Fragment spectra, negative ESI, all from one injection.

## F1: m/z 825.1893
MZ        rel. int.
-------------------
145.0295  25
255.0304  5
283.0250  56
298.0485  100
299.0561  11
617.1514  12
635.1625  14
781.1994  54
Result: Ion C39H37O20-, likely [M-H]- of C39H38O20; structure open. Likely class: Flavonoids. Confidence 0.97. Collision energy 27.5.
Assigned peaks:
  m/z 145.0295 C9H5O2-
  m/z 298.0485 C16H10O6-•
  m/z 299.0561 C16H11O6-
  m/z 617.1514 C29H29O15-
  m/z 635.1625 C29H31O16-
  m/z 781.1994 C38H37O18- loss of CO2

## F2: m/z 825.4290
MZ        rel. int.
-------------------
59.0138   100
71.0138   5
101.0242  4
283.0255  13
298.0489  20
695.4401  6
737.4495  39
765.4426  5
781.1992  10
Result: Composition C42H65O16-; not identified further. Confidence 0.94. Collision energy 27.5.
Assigned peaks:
  m/z 59.0138 C2H3O2-
  m/z 71.0138 C3H3O2-
  m/z 101.0242 C4H5O3-
  m/z 298.0489 C16H10O6-•
  m/z 695.4401 C38H63O11-
  m/z 737.4495 C40H65O12- loss of C2O4

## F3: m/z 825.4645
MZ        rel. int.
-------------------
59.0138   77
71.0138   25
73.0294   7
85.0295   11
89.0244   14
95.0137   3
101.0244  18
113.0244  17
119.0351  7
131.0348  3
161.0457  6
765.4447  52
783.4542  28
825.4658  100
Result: Composition C43H69O15-; not identified further. Confidence 1.00. Collision energy 27.5.
Assigned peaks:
  m/z 59.0138 C2H3O2-
  m/z 71.0138 C3H3O2-
  m/z 73.0294 C3H5O2-
  m/z 85.0295 C4H5O2-
  m/z 89.0244 C3H5O3-
  m/z 95.0137 C5H3O2-
  m/z 101.0244 C4H5O3-
  m/z 113.0244 C5H5O3-
  m/z 119.0351 C4H7O4-
  m/z 131.0348 C5H7O4-
  m/z 161.0457 C6H9O5-
  m/z 765.4447 C41H65O13- loss of C2H4O2
  m/z 783.4542 C41H67O14- loss of C2H2O
  m/z 825.4658 C43H69O15- (precursor)

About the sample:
Organism listed for the study: Astragalus membranaceus
Instrument: Q Exactive
Data set: Reference metabolome of Astragalus membranaceus, several tissues, redundant spectra removed
